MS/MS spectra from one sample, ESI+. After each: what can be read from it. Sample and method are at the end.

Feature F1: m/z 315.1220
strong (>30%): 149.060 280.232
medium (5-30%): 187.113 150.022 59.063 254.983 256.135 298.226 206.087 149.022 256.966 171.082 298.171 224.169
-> Likely formula C18H18O5 ([M+H]+, ion C18H19O5+). (p = 0.92). RT = 0.7 min.
Structure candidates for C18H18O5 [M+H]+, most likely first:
- Diethylene glycol dibenzoate, O=C(OCCOCCOC(=O)c1ccccc1)c1ccccc1 0.41
- other 0.59
Fragment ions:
- 149.022 = C8H5O3+
- 149.060 = C9H9O2+
- 171.082 = C12H11O+
- 187.113 = C13H15O+

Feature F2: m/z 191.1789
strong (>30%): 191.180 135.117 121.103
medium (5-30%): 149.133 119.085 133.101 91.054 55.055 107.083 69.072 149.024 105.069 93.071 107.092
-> Ion formula C14H23+; adduct and structure open. (p = 1.00). RT = 0.8 min.
Fragment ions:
- 55.055 = C4H7+
- 91.054 = C7H7+
- 93.071 = C7H9+ loss of C7H14
- 105.069 = C8H9+ loss of C6H14
- 119.085 = C9H11+ loss of C5H12
- 133.101 = C10H13+ loss of C4H10
- 135.117 = C10H15+ loss of C4H8
- 149.133 = C11H17+ loss of C3H6
- 191.180 = C14H23+ (precursor)

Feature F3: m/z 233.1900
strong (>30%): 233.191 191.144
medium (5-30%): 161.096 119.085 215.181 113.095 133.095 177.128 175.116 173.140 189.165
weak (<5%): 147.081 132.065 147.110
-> Ion formula C16H25O+; adduct and structure open. (p = 1.00). RT = 0.9 min.
Fragment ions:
- 113.095 = C7H13O+
- 119.085 = C9H11+
- 147.081 = C10H11O+ loss of C6H14
- 161.096 = C11H13O+ loss of C5H12
- 177.128 = C12H17O+ loss of C4H8
- 189.165 = C14H21+ loss of C2H4O
- 191.144 = C13H19O+ loss of C3H6
- 233.191 = C16H25O+ (precursor)

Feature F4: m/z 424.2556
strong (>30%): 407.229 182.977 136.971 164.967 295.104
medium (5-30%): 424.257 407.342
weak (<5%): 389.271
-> Likely formula C20H38O4S2 ([M+NH4]+, ion C20H42NO4S2+). (p = 0.95). RT = 4.0 min.
Structure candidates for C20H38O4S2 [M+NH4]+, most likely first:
- CCCCC(CC)COC(=O)CSSCC(=O)OCC(CC)CCCC 0.29
- CC(C)CCCCCOC(=O)CSSCC(=O)OCCCCCC(C)C 0.14
- octyl 2-[(2-octoxy-2-oxoethyl)disulfanyl]acetate, CCCCCCCCOC(=O)CSSCC(=O)OCCCCCCCC 0.07
- CCCCC(C)CCOC(=O)CSSCC(=O)OCCC(C)CCCC 0.04
- CC(C)CCC(C)COC(=O)CSSCC(=O)OCC(C)CCC(C)C 0.03
- other 0.43
Fragment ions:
- 136.971 = C3H5O2S2+
- 164.967 = C4H5O3S2+
- 182.977 = C4H7O4S2+
- 295.104 = C12H23O4S2+
- 407.229 = C20H39O4S2+ loss of NH3
- 424.257 = C20H42NO4S2+ (precursor)

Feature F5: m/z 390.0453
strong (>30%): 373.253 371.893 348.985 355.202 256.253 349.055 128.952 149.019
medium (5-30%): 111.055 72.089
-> Not annotated. RT = 4.9 min

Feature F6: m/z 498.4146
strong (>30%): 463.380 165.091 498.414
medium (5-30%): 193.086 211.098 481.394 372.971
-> Likely formula C29H52O5 ([M+NH4]+, ion C29H56NO5+). (p = 0.98). RT = 5.4 min.
Fragment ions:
- 165.091 = C10H13O2+
- 193.086 = C11H13O3+
- 211.098 = C11H15O4+
- 463.380 = C29H51O4+ loss of H2O + NH3
- 498.414 = C29H56NO5+ (precursor)

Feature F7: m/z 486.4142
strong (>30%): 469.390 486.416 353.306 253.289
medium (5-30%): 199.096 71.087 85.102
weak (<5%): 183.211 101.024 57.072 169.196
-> Likely formula C28H52O5 ([M+NH4]+, ion C28H56NO5+). (p = 0.97). RT = 5.8 min.
Fragment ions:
- 71.087 = C5H11+
- 85.102 = C6H13+
- 101.024 = C4H5O3+
- 169.196 = C12H25+
- 183.211 = C13H27+
- 199.096 = C10H15O4+
- 253.289 = C18H37+
- 353.306 = C22H41O3+
- 469.390 = C28H53O5+ loss of NH3
- 486.416 = C28H56NO5+ (precursor)

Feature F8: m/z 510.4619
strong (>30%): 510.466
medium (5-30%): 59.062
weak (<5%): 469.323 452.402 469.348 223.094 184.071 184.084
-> No annotation. RT = 5.8 min

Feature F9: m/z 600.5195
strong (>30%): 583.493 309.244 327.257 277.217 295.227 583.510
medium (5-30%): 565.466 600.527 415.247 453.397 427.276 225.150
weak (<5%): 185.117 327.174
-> Tentative composition C35H70NO6+. (p = 0.74). RT = 6.1 min.
Fragment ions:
- 185.117 = C10H17O3+
- 277.217 = C18H29O2+
- 295.227 = C18H31O3+
- 309.244 = C19H33O3+
- 453.397 = C28H53O4+
- 583.493 = C35H67O6+ loss of NH3

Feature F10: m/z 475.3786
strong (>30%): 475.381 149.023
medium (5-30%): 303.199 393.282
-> Ion formula C30H51O4+; adduct and structure open. Class: Benzene and substituted derivatives. (p = 1.00). RT = 6.7 min.
Fragment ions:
- 149.023 = C8H5O3+
- 475.381 = C30H51O4+ (precursor)

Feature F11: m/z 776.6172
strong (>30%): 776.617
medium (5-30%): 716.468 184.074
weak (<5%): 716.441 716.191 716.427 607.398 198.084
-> Lipid: PC 35:0 (C43H86NO8P, [M+H]+). RT = 7.5 min

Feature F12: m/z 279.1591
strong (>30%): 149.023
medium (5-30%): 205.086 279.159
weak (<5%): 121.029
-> Likely formula C16H22O4 ([M+H]+, ion C16H23O4+). Class: Benzene and substituted derivatives. (p = 0.91). RT = 7.5 min.
Structure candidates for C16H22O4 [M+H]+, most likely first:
- Dibutyl phthalate, CCCCOC(=O)c1ccccc1C(=O)OCCCC 0.38
- Diisobutyl phthalate, CC(C)COC(=O)c1ccccc1C(=O)OCC(C)C 0.07
- Octyl hydrogen phthalate, CCCCCCCCOC(=O)c1ccccc1C(=O)O 0.06
- Butyl isobutyl phthalate, CCCCOC(=O)c1ccccc1C(=O)OCC(C)C 0.04
- other 0.45
Fragment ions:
- 121.029 = C7H5O2+
- 149.023 = C8H5O3+
- 205.086 = C12H13O3+ loss of C4H10O
- 279.159 = C16H23O4+ (precursor)

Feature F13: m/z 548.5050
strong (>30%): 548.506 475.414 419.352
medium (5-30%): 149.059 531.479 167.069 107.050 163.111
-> Ion formula C35H66NO3+; adduct and structure open. Class: Fatty Acyls. (p = 1.00). RT = 8.2 min.
Fragment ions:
- 107.050 = C7H7O+
- 149.059 = C9H9O2+
- 163.111 = C11H15O+
- 167.069 = C9H11O3+
- 419.352 = C27H47O3+
- 475.414 = C31H55O3+ loss of C4H11N
- 531.479 = C35H63O3+ loss of NH3
- 548.506 = C35H66NO3+ (precursor)

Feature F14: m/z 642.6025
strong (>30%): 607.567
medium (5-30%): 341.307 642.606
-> Ion formula C39H80NO5+; adduct and structure open. Class: Glycerolipids. (p = 1.00). RT = 8.8 min.
Fragment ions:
- 607.567 = C39H75O4+ loss of H2O + NH3
- 642.606 = C39H80NO5+ (precursor)

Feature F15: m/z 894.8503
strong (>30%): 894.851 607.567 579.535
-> Likely formula C56H108O6 ([M+NH4]+, ion C56H112NO6+). Class: Glycerolipids. (p = 0.99). RT = 11.1 min.
Fragment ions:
- 579.535 = C37H71O4+
- 607.567 = C39H75O4+
- 894.851 = C56H112NO6+ (precursor)

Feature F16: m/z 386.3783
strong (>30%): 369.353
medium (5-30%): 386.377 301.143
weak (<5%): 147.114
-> Ion formula C27H48N+; adduct and structure open. Class: Steroids and steroid derivatives. (p = 1.00). RT = 11.2 min.
Fragment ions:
- 369.353 = C27H45+ loss of NH3
- 386.377 = C27H48N+ (precursor)

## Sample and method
Species: Mus musculus
Run type: standard
Material: lipid standards
Strain: C57BL/6
Project: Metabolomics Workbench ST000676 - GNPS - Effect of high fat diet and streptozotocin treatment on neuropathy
